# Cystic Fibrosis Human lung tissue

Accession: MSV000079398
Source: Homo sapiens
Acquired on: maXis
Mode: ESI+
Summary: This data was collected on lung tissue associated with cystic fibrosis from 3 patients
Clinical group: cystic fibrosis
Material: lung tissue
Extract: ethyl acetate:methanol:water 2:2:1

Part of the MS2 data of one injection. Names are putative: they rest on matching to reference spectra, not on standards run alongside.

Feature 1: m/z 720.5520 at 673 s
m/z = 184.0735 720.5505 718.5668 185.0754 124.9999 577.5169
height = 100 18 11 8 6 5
assignment = - [precursor] - - - [C37H69O4+]
ID: [M+H]+ of PC 31:0, C39H78NO8P (rule-based lipid annotation).

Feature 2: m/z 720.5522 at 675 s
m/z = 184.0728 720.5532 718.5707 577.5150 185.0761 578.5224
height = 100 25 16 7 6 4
assignment = - [precursor] - [C37H69O4+] - [C33H73NO4P+]
ID: Level 3: PC 31:0 | C39H78NO8P | [M+H]+. Sum composition; the individual chains are not resolved.

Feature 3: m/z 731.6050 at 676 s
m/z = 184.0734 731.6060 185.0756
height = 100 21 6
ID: Fragments are those of a sphingomyelin. Mass fits SM 36:1;O2, C41H83N2O6P, as [M+H]+.

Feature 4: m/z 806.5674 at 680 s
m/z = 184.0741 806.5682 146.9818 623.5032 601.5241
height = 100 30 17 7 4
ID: Likely formula C46H80NO8P ([M+H]+, ion C46H81NO8P+).

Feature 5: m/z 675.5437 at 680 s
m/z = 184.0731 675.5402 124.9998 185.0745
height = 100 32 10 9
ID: Likely formula C37H75N2O6P ([M+H]+, ion C37H76N2O6P+).

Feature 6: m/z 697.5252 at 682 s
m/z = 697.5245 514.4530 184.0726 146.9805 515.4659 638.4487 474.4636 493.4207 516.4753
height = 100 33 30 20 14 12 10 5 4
assignment = [precursor] - - - - [C34H66NNaO6P+ (C3H9N lost)] - - -
ID: Likely formula C37H75N2O6P ([M+Na]+, ion C37H75N2NaO6P+).

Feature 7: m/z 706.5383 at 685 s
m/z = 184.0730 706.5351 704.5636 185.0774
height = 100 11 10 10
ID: PC 30:0, C38H76NO8P, [M+H]+; phosphatidylcholine by its class-specific fragments.

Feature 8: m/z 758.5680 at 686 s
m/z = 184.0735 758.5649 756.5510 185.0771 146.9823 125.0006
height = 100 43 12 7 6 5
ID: Likely formula C42H80NO8P ([M+H]+, ion C42H81NO8P+).

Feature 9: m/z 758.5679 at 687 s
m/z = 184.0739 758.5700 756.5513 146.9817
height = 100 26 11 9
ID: Likely formula C42H80NO8P ([M+H]+, ion C42H81NO8P+).

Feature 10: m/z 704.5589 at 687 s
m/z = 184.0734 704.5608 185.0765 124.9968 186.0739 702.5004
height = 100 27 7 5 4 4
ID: ether phosphatidylcholine; PC O-31:1; C39H78NO7P; [M+H]+.

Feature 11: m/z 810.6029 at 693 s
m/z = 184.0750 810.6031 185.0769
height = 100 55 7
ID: Likely formula C46H84NO8P ([M+H]+, ion C46H85NO8P+).

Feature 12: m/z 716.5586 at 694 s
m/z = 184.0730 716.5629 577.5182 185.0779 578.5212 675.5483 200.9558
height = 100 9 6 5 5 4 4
assignment = - [precursor] [C37H69O4+] - - - -
ID: [M+H]+ of PC O-32:2, C40H78NO7P (rule-based lipid annotation).

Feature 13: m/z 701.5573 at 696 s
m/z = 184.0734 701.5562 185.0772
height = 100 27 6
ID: Level 3: SM 34:2;O2 | C39H77N2O6P | [M+H]+.

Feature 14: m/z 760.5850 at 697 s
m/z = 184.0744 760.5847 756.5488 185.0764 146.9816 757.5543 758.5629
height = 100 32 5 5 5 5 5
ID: Likely formula C42H82NO8P ([M+H]+, ion C42H83NO8P+). Likely class: Glycerophospholipids.

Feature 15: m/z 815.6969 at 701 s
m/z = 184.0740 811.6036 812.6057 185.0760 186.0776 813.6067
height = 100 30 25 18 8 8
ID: [M+H]+ of SM 42:1;O2, C47H95N2O6P (rule-based lipid annotation). Only the total of carbons and double bonds is known.

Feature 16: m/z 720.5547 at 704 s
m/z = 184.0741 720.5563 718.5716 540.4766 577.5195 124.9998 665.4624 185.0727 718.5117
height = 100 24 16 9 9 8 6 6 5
assignment = - [precursor] - [C36H62NO2+] [C37H69O4+] - - - -
ID: PC 31:0, C39H78NO8P, [M+H]+; phosphatidylcholine by its class-specific fragments.

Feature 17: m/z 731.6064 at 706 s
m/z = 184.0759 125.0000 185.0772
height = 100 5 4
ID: The ion is C41H84N2O6P+. Likely class: Sphingolipids.

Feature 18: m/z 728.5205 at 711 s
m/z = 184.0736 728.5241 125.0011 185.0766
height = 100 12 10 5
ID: Likely formula C40H74NO8P ([M+H]+, ion C40H75NO8P+).

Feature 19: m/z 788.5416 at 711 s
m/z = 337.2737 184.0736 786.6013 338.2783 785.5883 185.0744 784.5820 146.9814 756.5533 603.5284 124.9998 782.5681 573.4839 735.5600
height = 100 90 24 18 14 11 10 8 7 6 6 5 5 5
assignment = [C21H37O3+] - - - - - - - - - - - [C37H65O4+] -
ID: The ion is C42H79NO10P+.

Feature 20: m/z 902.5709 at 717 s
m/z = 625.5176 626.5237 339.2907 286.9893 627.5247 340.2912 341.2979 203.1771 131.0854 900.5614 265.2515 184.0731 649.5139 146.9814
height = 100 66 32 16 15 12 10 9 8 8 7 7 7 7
assignment = - [C37H73NO4P+] [C21H39O3+] - - - - - [C10H11+] - [C18H33O+] - [C36H74O7P+] -
ID: The ion is C47H85NO13P+.

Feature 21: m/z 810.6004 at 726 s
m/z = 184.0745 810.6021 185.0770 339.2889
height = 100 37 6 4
assignment = - [precursor] - [C21H39O3+]
ID: phosphatidylcholine; PC 38:4; C46H84NO8P; [M+H]+.

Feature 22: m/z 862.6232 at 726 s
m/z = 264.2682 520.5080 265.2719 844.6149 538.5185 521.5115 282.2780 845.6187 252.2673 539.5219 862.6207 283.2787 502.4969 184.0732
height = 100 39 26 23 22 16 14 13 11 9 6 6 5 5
assignment = [C18H34N+] [C34H66NO2+] - [C46H86NO12+ (H2O lost)] [C34H68NO3+] - [C18H36NO+] [C46H87NO12+•] [C17H34N+] - [precursor] - [C34H64NO+] -
ID: C46H87NO13, seen as [M+H]+: Hex2Cer 18:1;O2/16:0. Double-bond positions are not determined.

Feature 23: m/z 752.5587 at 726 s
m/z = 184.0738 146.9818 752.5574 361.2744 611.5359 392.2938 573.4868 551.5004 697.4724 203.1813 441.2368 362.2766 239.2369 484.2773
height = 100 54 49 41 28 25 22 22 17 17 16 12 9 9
assignment = - - [precursor] [C23H37O3+] [C41H71O3+] - [C37H65O4+] [C35H67O4+] - - [C23H38O6P+] - [C16H31O+] -
ID: The ion is C43H79NO7P+.

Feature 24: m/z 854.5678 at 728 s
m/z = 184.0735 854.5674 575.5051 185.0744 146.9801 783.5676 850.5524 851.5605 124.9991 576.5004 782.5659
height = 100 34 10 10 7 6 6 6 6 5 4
assignment = - [precursor] [C37H67O4+] - - [C48H80O6P+ (C2HNO2 lost)] - - - [C36H66NO4+] -
ID: [M+H]+ of PC 42:10, C50H80NO8P.

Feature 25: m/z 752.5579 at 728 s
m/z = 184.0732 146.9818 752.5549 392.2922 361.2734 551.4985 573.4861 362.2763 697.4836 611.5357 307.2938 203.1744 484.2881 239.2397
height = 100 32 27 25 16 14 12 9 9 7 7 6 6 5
assignment = - - [precursor] - [C23H37O3+] - [C37H65O4+] - - [C41H71O3+] - - - -
ID: The ion is C43H79NO7P+.

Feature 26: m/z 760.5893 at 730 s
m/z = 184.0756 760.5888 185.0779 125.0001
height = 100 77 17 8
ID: Likely formula C42H82NO8P ([M+H]+, ion C42H83NO8P+).

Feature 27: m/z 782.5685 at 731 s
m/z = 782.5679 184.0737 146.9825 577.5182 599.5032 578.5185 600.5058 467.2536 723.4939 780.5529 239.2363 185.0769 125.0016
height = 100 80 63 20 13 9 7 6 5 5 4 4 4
assignment = [precursor] - - - - - [C33H72NNaO4P+] [C23H41NaO6P+] [C39H73NaO8P+ (C3H9N lost)] - [C16H31O+] - -
ID: The ion is C42H82NNaO8P+.

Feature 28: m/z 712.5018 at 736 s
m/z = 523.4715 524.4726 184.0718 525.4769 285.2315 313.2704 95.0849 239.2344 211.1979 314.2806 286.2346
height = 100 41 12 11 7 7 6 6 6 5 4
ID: No confident match or formula.

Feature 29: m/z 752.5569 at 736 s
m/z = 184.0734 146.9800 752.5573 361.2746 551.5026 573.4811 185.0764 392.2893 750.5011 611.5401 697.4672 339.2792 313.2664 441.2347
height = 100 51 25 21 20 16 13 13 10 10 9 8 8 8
assignment = - - [precursor] [C23H37O3+] [C35H67O4+] - - [C20H43NO4P+] - [C41H71O3+] - - - -
ID: The ion is C43H79NO7P+.

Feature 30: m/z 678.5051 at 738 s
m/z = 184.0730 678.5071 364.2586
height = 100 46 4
assignment = - [precursor] [C18H39NO4P+]
ID: [M+H]+ of PC 28:0, C36H72NO8P.

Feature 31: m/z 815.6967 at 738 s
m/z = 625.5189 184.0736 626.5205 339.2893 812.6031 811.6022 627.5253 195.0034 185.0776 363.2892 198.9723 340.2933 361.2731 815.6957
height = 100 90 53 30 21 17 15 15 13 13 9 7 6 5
assignment = - - - [C21H39O3+] - - - - - - - - [C23H37O3+] [precursor]
ID: Level 3: SM 42:1;O2 | C47H95N2O6P | [M+H]+.

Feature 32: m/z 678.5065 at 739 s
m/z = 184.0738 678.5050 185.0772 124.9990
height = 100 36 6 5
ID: Likely formula C36H72NO8P ([M+H]+, ion C36H73NO8P+).

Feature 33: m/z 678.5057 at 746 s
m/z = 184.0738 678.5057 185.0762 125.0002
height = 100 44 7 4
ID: Likely formula C36H72NO8P ([M+H]+, ion C36H73NO8P+).
